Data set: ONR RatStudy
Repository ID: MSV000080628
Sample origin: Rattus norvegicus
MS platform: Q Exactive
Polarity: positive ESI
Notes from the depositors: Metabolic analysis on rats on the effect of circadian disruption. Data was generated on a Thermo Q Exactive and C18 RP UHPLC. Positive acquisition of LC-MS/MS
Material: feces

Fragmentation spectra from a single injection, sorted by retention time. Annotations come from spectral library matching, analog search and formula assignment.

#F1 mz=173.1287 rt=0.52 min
LARGE (above 15% of base peak): 72.0811 [C4H10N+ (loss of C4H7NO2)],84.0810 [C5H10N+ (loss of C3H7NO2)],86.0966 [C5H12N+ (loss of C3H5NO2)],114.0915 [C6H12NO+ (loss of C2H5NO)],122.0194,131.1180 [C6H15N2O+ (loss of C2H2O)],148.9772,150.0144,173.1285 [C8H17N2O2+ (precursor)]
SMALL (below 15%): 56.0500 [C3H6N+ (loss of C5H11NO2)],70.0655 [C4H8N+ (loss of C4H9NO2)],72.0447 [C3H6NO+ (loss of C5H11NO)],84.9599,113.1076 [C6H13N2+ (loss of C2H4O2)],115.0946,128.1071 [C7H14NO+ (loss of CH3NO)],129.1022 [C6H13N2O+ (loss of C2H4O)],130.9667,132.0040,143.0732,144.0812,170.0602
-> Ion formula C8H17N2O2+; adduct and structure open. Likely class: Carboxylic acids and derivatives. Possibly formed in the source. Estimated probability 1.00.

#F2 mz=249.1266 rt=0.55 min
LARGE (above 15% of base peak): 72.0811 [C4H10N+ valine immonium],150.0585 [C5H12NO2S+ (piece *NC(CCSC)C(=O)O)]
SMALL (below 15%): 55.0548 [C4H7+ (loss of C6H14N2O3S)],56.9653,69.0702 [C5H9+ (loss of C5H12N2O3S)],70.0655 [C4H8N+ (loss of C6H13NO3S)],73.0844,84.0810 [C5H10N+ (loss of C5H11NO3S)],86.0966 [C5H12N+ (loss of C5H9NO3S)],104.0529 [C4H10NS+ (loss of C6H11NO3)],110.0713,120.0809,129.1023,133.0319 [C5H9O2S+ (piece *C(CCSC)C(=O)O)],155.1179 [C8H15N2O+ (loss of C2H6O2S)],161.0965,175.1195,178.0539,184.0426,222.0440,240.0544,249.1261 [C10H21N2O3S+ (precursor)]
-> [M+H]+ of C10H20N2O3S; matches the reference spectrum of CSCCC(NC(=O)C(N)C(C)C)C(=O)O. Compound class: Organic acids and derivatives > Carboxylic acids and derivatives.

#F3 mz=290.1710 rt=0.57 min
LARGE (above 15% of base peak): 60.0449 [C2H6NO+],70.0655 [C4H8N+],72.0811 [C4H10N+],74.0603 [C3H8NO+],84.0809 [C5H10N+],86.0966 [C5H12N+],129.1023 [C6H13N2O+ (loss of C6H11NO4)],143.1180 [C7H15N2O+ (loss of C5H9NO4)],171.1130 [C8H15N2O2+ (loss of C4H9NO3)],173.1286 [C8H17N2O2+ (loss of C4H7NO3)],187.1442 [C9H19N2O2+ (loss of C3H5NO3)],201.1234 [C9H17N2O3+ (loss of C3H7NO2)]
SMALL (below 15%): 75.0557 [C2H7N2O+],84.0446 [C4H6NO+],87.0554 [C3H7N2O+],110.0716 [C5H8N3+ (loss of C7H16O5)],120.0658 [C4H10NO3+ (loss of C8H14N2O2)],120.0806 [C8H10N+ (loss of C4H14N2O5)],136.0758 [C8H10NO+ (loss of C4H14N2O4)],174.1324,272.1128,272.1584
-> Ion C12H24N3O5+, likely [M+H]+ of C12H23N3O5; structure open. Estimated probability 0.96.
Ranked candidates for C12H23N3O5 [M+H]+: Gly-Thr-Ile, CCC(C)C(NC(=O)C(NC(=O)CN)C(C)O)C(=O)O: 8% | Ser-Ala-Ile, CCC(C)C(NC(=O)C(C)NC(=O)C(N)CO)C(=O)O: 4% | Gly-Ile-Thr, CCC(C)C(NC(=O)CN)C(=O)NC(C(=O)O)C(C)O: 4% | something else: 84%

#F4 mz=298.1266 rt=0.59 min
LARGE (above 15% of base peak): 70.0655 [C4H8N+],84.0810 [C5H10N+],86.0966 [C5H12N+],91.0543 [C7H7+],120.0809 [C8H10N+ (loss of C6H10O6)],132.0807 [C9H10N+ (loss of C5H10O6)],145.0861 [C7H13O3+ (loss of C7H7NO3)],155.0105,234.1128 [C13H16NO3+ (loss of CH2O2 + H2O)],262.1074 [C14H16NO4+ (loss of 2 H2O)],280.1177 [C14H18NO5+ (loss of H2O)],281.1222
SMALL (below 15%): 71.0495 [C4H7O+],72.0811 [C4H10N+],110.0713,129.1024,131.0579,198.0915 [C13H12NO+ (loss of CH8O5)],216.1023 [C13H14NO2+ (loss of CH6O4)],235.1166,252.1227 [C13H18NO4+ (loss of CH2O2)],263.1113
-> Ion C14H20NO6+, likely [M+H]+ of C14H19NO6; structure open. Likely class: Carboxylic acids and derivatives. Estimated probability 0.95.
Ranked candidates for C14H19NO6 [M+H]+: O=C(O)C(Cc1ccccc1)NCC(=O)C(O)C(O)CO: 9% | O=C(O)C(Cc1ccccc1)NCC1(O)OCC(O)C1O: 6% | something else: 85%

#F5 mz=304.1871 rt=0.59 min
LARGE (above 15% of base peak): 70.0655 [C4H8N+],86.0966 [C5H12N+],157.1338 [C8H17N2O+ (loss of C5H9NO4)],185.1286 [C9H17N2O2+ (loss of C4H9NO3)],187.1442 [C9H19N2O2+ (loss of C4H7NO3)],215.1392 [C10H19N2O3+ (loss of C3H7NO2)]
SMALL (below 15%): 72.0811 [C4H10N+],74.0604 [C3H8NO+],84.0446 [C4H6NO+],84.0809 [C5H10N+],101.0710 [C4H9N2O+],110.0714 [C5H8N3+ (loss of C8H18O5)],120.0657 [C4H10NO3+ (loss of C9H16N2O2)],127.0502 [C5H7N2O2+ (loss of C8H19NO3)],129.1022 [C6H13N2O+ (loss of C7H13NO4)],136.0759 [C8H10NO+ (loss of C5H16N2O4)],143.1179 [C7H15N2O+ (loss of C6H11NO4)],158.1371,172.0718 [C6H10N3O3+ (loss of C7H16O2)],173.0924 [C7H13N2O3+ (loss of C6H13NO2)],183.1134 [C9H15N2O2+ (loss of C4H11NO3)],188.1477
-> Ion C13H26N3O5+, likely [M+H]+ of C13H25N3O5; structure open. Likely class: Polypeptides. Estimated probability 0.99.
Ranked candidates for C13H25N3O5 [M+H]+: Ile-Ala-Thr, CCC(C)C(N)C(=O)NC(C)C(=O)NC(C(=O)O)C(C)O: 24% | Leu-Ala-Thr, CC(C)CC(N)C(=O)NC(C)C(=O)NC(C(=O)O)C(C)O: 6% | something else: 70%

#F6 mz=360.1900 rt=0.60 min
LARGE (above 15% of base peak): 70.0655 [C4H8N+],72.0811 [C4H10N+],84.0810 [C5H10N+],86.0966 [C5H12N+],87.0554 [C3H7N2O+],129.1023 [C6H13N2O+],147.0765 [C5H11N2O3+],184.0719 [C7H10N3O3+ (loss of C7H16N2O3)],212.0669 [C8H10N3O4+ (loss of C6H16N2O2)],229.0935 [C8H13N4O4+ (loss of C6H13NO2)]
SMALL (below 15%): 84.0445 [C4H6NO+],88.0394 [C3H6NO2+],110.0714 [C5H8N3+],130.0502 [C5H8NO3+],147.1127 [C6H15N2O2+],166.0863 [C9H12NO2+ (loss of C5H14N4O4)],171.1497 [C9H19N2O+ (loss of C5H7N3O5)],185.1653 [C10H21N2O+ (loss of C4H5N3O5)],195.0402 [C8H7N2O4+ (loss of C6H19N3O2)],212.0920 [C10H14NO4+ (loss of C4H12N4O2)],326.1356,343.1618 [C14H23N4O6+ (loss of NH3)]
-> Ion C14H26N5O6+, likely [M+H]+ of C14H25N5O6; structure open. Likely class: Polypeptides. Estimated probability 0.92.
Ranked candidates for C14H25N5O6 [M+H]+: Asn-Asn-Ile, CCC(C)C(NC(=O)C(CC(N)=O)NC(=O)C(N)CC(N)=O)C(=O)O: 23% | Asn-Asn-Leu, CC(C)CC(NC(=O)C(CC(N)=O)NC(=O)C(N)CC(N)=O)C(=O)O: 8% | something else: 69%

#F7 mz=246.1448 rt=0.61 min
LARGE (above 15% of base peak): 69.0703 [C5H9+ (loss of C5H11N3O4)],86.0966 [C5H12N+ (loss of C5H8N2O4)],87.0554 [C3H7N2O+ (loss of C7H13NO3)],110.0237 [C5H4NO2+ (loss of C5H16N2O2)],132.1020 [C6H14NO2+ (loss of C4H6N2O2)],141.1023 [C7H13N2O+ (loss of C3H7NO3)],166.0864 [C9H12NO2+ (loss of CH8N2O2)],187.1079 [C8H15N2O3+ (loss of C2H5NO)],200.1395 [C9H18N3O2+ (loss of CH2O2)],212.0919,229.1184 [C10H17N2O4+ (loss of NH3)]
SMALL (below 15%): 98.0237 [C4H4NO2+ (loss of C6H16N2O2)],113.1075 [C6H13N2+ (loss of C4H7NO4)],116.0707 [C5H10NO2+ (loss of C5H10N2O2)],124.0394 [C6H6NO2+ (loss of C4H14N2O2)],155.1180 [C8H15N2O+ (loss of C2H5NO3)],167.0901,169.0973 [C8H13N2O2+ (loss of C2H7NO2)],183.1129 [C9H15N2O2+ (loss of CH5NO2)],211.1075 [C10H15N2O3+ (loss of H2O + NH3)],213.0954,246.1449 [C10H20N3O4+ (precursor)]
-> Ion C10H20N3O4+, likely [M+H]+ of C10H19N3O4; structure open. Likely class: Carboxylic acids and derivatives. Estimated probability 0.98.
Ranked candidates for C10H19N3O4 [M+H]+: Asparaginyl-Isoleucine, CCC(C)C(NC(=O)C(N)CC(N)=O)C(=O)O: 18% | Asn-Leu, CC(C)CC(NC(=O)C(N)CC(N)=O)C(=O)O: 4% | something else: 78%

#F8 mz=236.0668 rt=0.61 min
LARGE (above 15% of base peak): 86.0966,120.0809 [C8H10N+ (loss of C2N2O4)],178.0612 [C8H8N3O2+ (loss of C2H2O2)],190.0612 [C9H8N3O2+ (loss of CH2O2)],218.0563 [C10H8N3O3+ (loss of H2O)],236.0667 [C10H10N3O4+ (precursor)]
SMALL (below 15%): 70.0655,72.0811,84.0446,84.0810,110.0715,114.1027,129.1023,130.0864,146.0713,147.1129,160.0506,173.1286,175.1192,191.0650,213.9226,219.0594
-> Ion C10H10N3O4+, likely [M+H]+ of C10H9N3O4; structure open. Estimated probability 0.72.

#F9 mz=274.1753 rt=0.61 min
LARGE (above 15% of base peak): 86.0966 [C5H12N+ (loss of C7H12N2O4)],157.1337 [C8H17N2O+ (loss of C4H7NO3)],185.1285 [C9H17N2O2+ (loss of C3H7NO2)]
SMALL (below 15%): 56.0500,60.0450,69.0704,70.0656 [C4H8N+],72.0811 [C4H10N+],84.0446,84.0810 [C5H10N+ (loss of C7H14N2O4)],87.0998,110.0715,120.0807,129.1022 [C6H13N2O+ (loss of C6H11NO3)],130.0865,147.1131,158.1375,161.0923 [C6H13N2O3+ (loss of C6H11NO)],175.1194,186.1329,203.1388,232.9281
-> Ion C12H24N3O4+, likely [M+H]+ of C12H23N3O4; structure open. Likely class: Polypeptides. Estimated probability 0.99.
Ranked candidates for C12H23N3O4 [M+H]+: Ile-Ala-Ala, CCC(C)C(N)C(=O)NC(C)C(=O)NC(C)C(=O)O: 15% | Leu-Ala-Ala, CC(C)CC(N)C(=O)NC(C)C(=O)NC(C)C(=O)O: 11% | something else: 74%

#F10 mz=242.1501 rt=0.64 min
LARGE (above 15% of base peak): 70.0655 [C4H8N+ (loss of C7H12N2O3)],72.0811 [C4H10N+ (loss of C7H10N2O3)],83.0606 [C4H7N2+ (loss of C7H13NO3)],84.0446 [C4H6NO+ (loss of C7H14N2O2)],84.0810 [C5H10N+ (loss of C6H10N2O3)],86.0966 [C5H12N+ (loss of C6H8N2O3)],129.1023 [C6H13N2O+ (loss of C5H7NO2)],132.1020 [C6H14NO2+ (loss of C5H6N2O)],196.1444 [C10H18N3O+ (loss of CH2O2)],197.1286 [C10H17N2O2+ (loss of CH3NO)],242.1504 [C11H20N3O3+ (precursor)]
SMALL (below 15%): 56.0500 [C3H6N+ (loss of C8H14N2O3)],69.0703 [C5H9+ (loss of C6H11N3O3)],110.0714 [C5H8N3+ (loss of C6H12O3)],112.0369,120.0810 [C8H10N+ (loss of C3H10N2O3)],129.0660 [C5H9N2O2+ (loss of C6H11NO)],136.0760 [C8H10NO+ (loss of C3H10N2O2)],153.0526,175.1191,187.1438 [C9H19N2O2+ (loss of C2HNO)],224.0905
-> Ion formula C11H20N3O3+; adduct and structure open. Likely class: Carboxylic acids and derivatives. Estimated probability 0.99.
Ranked candidates: Gln-Leu, CC(C)CC(NC(=O)C(N)CCC(N)=O)C(=O)O as [M+H-H2O]+: 8% | CC(C)CC1NC(=O)C(CCC(N)=O)NC1=O as [M+H]+: 6% | Gln-Ile, CCC(C)C(NC(=O)C(N)CCC(N)=O)C(=O)O as [M+H-H2O]+: 3% | something else: 83%

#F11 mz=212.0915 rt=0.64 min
LARGE (above 15% of base peak): 69.0703 [C5H9+ (loss of C5H5NO4)],70.0655 [C4H8N+ (loss of C6H6O4)],72.0812 [C4H10N+ (loss of C6H4O4)],84.0810 [C5H10N+ (loss of C5H4O4)],86.0966,110.0238 [C5H4NO2+ (loss of C5H10O2)],120.0809 [C8H10N+ (loss of C2H4O4)],129.1022,152.0708 [C8H10NO2+ (loss of C2H4O2)],166.0864 [C9H12NO2+ (loss of CH2O2)]
SMALL (below 15%): 55.0549 [C4H7+ (loss of C6H7NO4)],56.9654,84.0447 [C4H6NO+ (loss of C6H8O3)],105.0338 [C7H5O+ (loss of C3H9NO3)],110.0716,121.0841,130.0862 [C6H12NO2+ (loss of C4H2O2)],149.0598 [C9H9O2+ (loss of CH5NO2)],156.0772,189.0071,193.1087,207.0179
-> Ion C10H14NO4+, likely [M+H]+ of C10H13NO4; structure open. Estimated probability 0.94.

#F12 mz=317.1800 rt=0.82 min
LARGE (above 15% of base peak): 86.0966 [C5H12N+],87.0555 [C3H7N2O+],113.0710 [C5H9N2O+],124.0394 [C6H6NO2+ (loss of C7H19N3O3)],132.1019 [C6H14NO2+ (loss of C7H11N3O3)],141.0659 [C6H9N2O2+ (loss of C7H16N2O3)],158.0927 [C6H12N3O2+ (loss of C7H13NO3)],169.0610 [C7H9N2O3+ (loss of C6H16N2O2)],186.0874 [C7H12N3O3+ (loss of C6H13NO2)],203.1389 [C9H19N2O3+ (loss of C4H6N2O2)],237.1236 [C12H17N2O3+ (loss of CH8N2O2)],254.1502 [C12H20N3O3+ (loss of CH5NO2)],283.1281
SMALL (below 15%): 70.0655 [C4H8N+],72.0811 [C4H10N+],84.0445 [C4H6NO+],84.0809 [C5H10N+],99.0555 [C4H7N2O+],115.0503 [C4H7N2O2+],129.0660 [C5H9N2O2+ (loss of C8H16N2O3)],129.1024 [C6H13N2O+ (loss of C7H12N2O4)],300.1549 [C13H22N3O5+ (loss of NH3)]
-> Ion C13H25N4O5+, likely [M+H]+ of C13H24N4O5; structure open. Likely class: Polypeptides. Estimated probability 0.94.
Ranked candidates for C13H24N4O5 [M+H]+: Ala-Asn-Leu, CC(C)CC(NC(=O)C(CC(N)=O)NC(=O)C(C)N)C(=O)O: 14% | Ala-Asn-Ile, CCC(C)C(NC(=O)C(CC(N)=O)NC(=O)C(C)N)C(=O)O: 7% | something else: 79%

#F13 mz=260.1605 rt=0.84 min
LARGE (above 15% of base peak): 86.0966 [C5H12N+ (loss of C6H10N2O4)],101.0711 [C4H9N2O+ (loss of C7H13NO3)],129.0660 [C5H9N2O2+ (loss of C6H13NO2)],132.1020 [C6H14NO2+ (loss of C5H8N2O2)]
SMALL (below 15%): 70.0653 [C4H8N+ (loss of C7H14N2O4)],72.0811 [C4H10N+ (loss of C7H12N2O4)],84.0446 [C4H6NO+ (loss of C7H16N2O3)],84.0810 [C5H10N+ (loss of C6H12N2O4)],87.0999,102.0742,120.0807,129.1022 [C6H13N2O+ (loss of C5H9NO3)],130.0693,130.0862,133.1057,147.1131 [C6H15N2O2+ (loss of C5H7NO2)],183.1133 [C9H15N2O2+ (loss of C2H7NO2)],197.1291 [C10H17N2O2+ (loss of CH5NO2)],203.1394 [C9H19N2O3+ (loss of C2H3NO)],233.0928,242.1496 [C11H20N3O3+ (loss of H2O)],243.1339 [C11H19N2O4+ (loss of NH3)]
-> Ion C11H22N3O4+, likely [M+H]+ of C11H21N3O4; structure open. Likely class: Carboxylic acids and derivatives. Estimated probability 1.00.

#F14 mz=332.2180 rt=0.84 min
LARGE (above 15% of base peak): 72.0812 [C4H10N+],86.0966 [C5H12N+],185.1650 [C10H21N2O+ (loss of C5H9NO4)]
SMALL (below 15%): 70.0655 [C4H8N+],84.0448,84.0809 [C5H10N+],87.0999,120.0657,129.1023 [C6H13N2O+],132.1022 [C6H14NO2+],136.0760 [C8H10NO+ (loss of C7H20N2O4)],143.1178 [C7H15N2O+ (loss of C8H15NO4)],149.0597 [C9H9O2+ (loss of C6H21N3O3)],186.1238 [C8H16N3O2+ (loss of C7H14O3)],186.1690,189.1236 [C8H17N2O3+ (loss of C7H13NO2)],199.1812 [C11H23N2O+ (loss of C4H7NO4)],201.1239,213.1597 [C11H21N2O2+ (loss of C4H9NO3)],214.1190,215.1392 [C10H19N2O3+ (loss of C5H11NO2)],243.1344 [C11H19N2O4+ (loss of C4H11NO)]
-> Ion C15H30N3O5+, likely [M+H]+ of C15H29N3O5; structure open. Estimated probability 0.96.

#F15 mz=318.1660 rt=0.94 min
LARGE (above 15% of base peak): 84.0445 [C4H6NO+],86.0966 [C5H12N+],102.0550 [C4H8NO2+],124.0395 [C6H6NO2+ (loss of C7H18N2O4)],132.1020 [C6H14NO2+ (loss of C7H10N2O4)],141.0659 [C6H9N2O2+ (loss of C7H15NO4)],158.0925 [C6H12N3O2+ (loss of C7H12O4)],159.0767 [C6H11N2O3+ (loss of C7H13NO3)],173.1286 [C8H17N2O2+ (loss of C5H7NO4)],186.0876 [C7H12N3O3+ (loss of C6H12O3)],187.0715 [C7H11N2O4+ (loss of C6H13NO2)],201.1236 [C9H17N2O3+ (loss of C4H7NO3)]
SMALL (below 15%): 70.0654 [C4H8N+],72.0811 [C4H10N+],83.0604 [C4H7N2+],84.0810 [C5H10N+],96.0444 [C5H6NO+],101.0711 [C4H9N2O+],129.1022 [C6H13N2O+ (loss of C7H11NO5)],168.0770 [C7H10N3O2+ (loss of C6H14O4)],189.1230 [C8H17N2O3+ (loss of C5H7NO3)],299.1712
-> Ion C13H24N3O6+, likely [M+H]+ of C13H23N3O6; structure open. Estimated probability 0.99.

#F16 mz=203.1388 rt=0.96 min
LARGE (above 15% of base peak): 72.0812 [C4H10N+ (loss of C5H9NO3)],84.0809 [C5H10N+ (loss of C4H9NO3)],86.0965 [C5H12N+ (loss of C4H7NO3)],129.1386 [C7H17N2+ (loss of C2H2O3)],132.1020 [C6H14NO2+ (loss of C3H5NO)]
SMALL (below 15%): 60.0450 [C2H6NO+ (loss of C7H13NO2)],70.0657 [C4H8N+ (loss of C5H11NO3)],84.9598,107.0493 [C7H7O+ (loss of C2H12N2O2)],112.1120 [C7H14N+ (loss of C2H5NO3)],120.0810 [C8H10N+ (loss of CH9NO3)],126.0550 [C6H8NO2+ (loss of C3H11NO)],128.9510,130.0868 [C6H12NO2+ (loss of C3H7NO)],133.1055,138.0553,139.9824,143.1179 [C7H15N2O+ (loss of C2H4O2)],156.1024 [C8H14NO2+ (loss of CH5NO)],161.0961,172.0390,203.1403 [C9H19N2O3+ (precursor)]
-> Ion formula C9H19N2O3+; adduct and structure open. Likely class: Carboxylic acids and derivatives. Estimated probability 1.00.

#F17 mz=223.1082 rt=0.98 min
LARGE (above 15% of base peak): 120.0808 [C8H10N+ phenylalanine immonium],166.0864 [C9H12NO2+ (piece *NC(Cc1ccccc1)C(=O)O)],177.1023 [C10H13N2O+ (loss of CH2O2)]
SMALL (below 15%): 72.0812,84.0809,86.0965,87.0441,121.0842,129.1019,131.0491 [C9H7O+ (loss of C2H8N2O2)],137.1075,147.1127,149.0235,149.0602 [C9H9O2+ (piece *C(Cc1ccccc1)C(=O)O)],155.9749,156.9830,167.0898,176.9810,177.9564,178.1065,200.9725,223.1087 [C11H15N2O3+ (precursor)]
-> C11H14N2O3, seen as [M+H]+. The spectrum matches Glycyl-L-phenylalanine, NCC(=O)NC(Cc1ccccc1)C(=O)O (MSI level 2). Regioisomers cannot be ruled out by MS2. Compound class: Organic acids and derivatives / Carboxylic acids and derivatives.

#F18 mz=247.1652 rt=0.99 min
LARGE (above 15% of base peak): 86.0966 [C5H12N+ (loss of C6H11NO4)],134.0813 [C5H12NO3+ (loss of C6H11NO)],230.1038
SMALL (below 15%): 56.0501 [C3H6N+ (loss of C8H17NO4)],69.0703 [C5H9+ (loss of C6H14N2O4)],70.0655 [C4H8N+ (loss of C7H15NO4)],72.0812,74.0604 [C3H8NO+ (loss of C8H15NO3)],84.0810 [C5H10N+ (loss of C6H13NO4)],87.0998,104.0529,116.0707 [C5H10NO2+ (loss of C6H13NO2)],120.0809,124.0871,129.1022,130.0862,135.0846,144.0653,147.1126,217.0956,229.1550 [C11H21N2O3+ (loss of H2O)],247.1660 [C11H23N2O4+ (precursor)]
-> Ion C11H23N2O4+, likely [M+H]+ of C11H22N2O4; structure open. Likely class: Carboxylic acids and derivatives. Estimated probability 1.00.

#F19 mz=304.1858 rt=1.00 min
LARGE (above 15% of base peak): 72.0811 [C4H10N+],86.0966 [C5H12N+],107.0493 [C7H7O+ (loss of C6H19N3O4)],145.0974 [C6H13N2O2+ (loss of C7H13NO3)],159.1131 [C7H15N2O2+ (loss of C6H11NO3)],173.0920 [C7H13N2O3+ (loss of C6H13NO2)],187.1079 [C8H15N2O3+ (loss of C5H11NO2)]
SMALL (below 15%): 60.0449 [C2H6NO+],70.0656 [C4H8N+],74.0603 [C3H8NO+],84.0447 [C4H6NO+],84.0810 [C5H10N+],87.0554 [C3H7N2O+],108.0522,110.0714 [C5H8N3+ (loss of C8H18O5)],111.1170 [C8H15+ (loss of C5H11N3O5)],120.0807 [C8H10N+ (loss of C5H16N2O5)],129.1025 [C6H13N2O+ (loss of C7H13NO4)],130.0863 [C6H12NO2+ (loss of C7H14N2O3)],132.1020 [C6H14NO2+ (loss of C7H12N2O3)],136.0757 [C8H10NO+ (loss of C5H16N2O4)],160.1336 [C8H18NO2+ (loss of C5H8N2O3)]
-> Ion C13H26N3O5+, likely [M+H]+ of C13H25N3O5; structure open. Estimated probability 0.90.

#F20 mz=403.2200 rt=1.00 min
LARGE (above 15% of base peak): 70.0654 [C4H8N+],72.0811 [C4H10N+],86.0965 [C5H12N+],87.0554 [C3H7N2O+],157.1338 [C8H17N2O+],173.0923 [C7H13N2O3+],201.0869 [C8H13N2O4+],203.1394 [C9H19N2O3+]
SMALL (below 15%): 60.0449 [C2H6NO+],84.0446 [C4H6NO+],84.0811 [C5H10N+],90.0550 [C3H8NO2+],102.0550 [C4H8NO2+],116.0709 [C5H10NO2+],129.1024 [C6H13N2O+],143.1180 [C7H15N2O+],155.0816 [C7H11N2O2+],161.0917 [C6H13N2O3+],185.1285 [C9H17N2O2+],187.1079 [C8H15N2O3+],189.1230 [C8H17N2O3+],202.0834 [C7H12N3O4+]
-> Ion C17H31N4O7+, likely [M+H]+ of C17H30N4O7; structure open. Estimated probability 0.95.
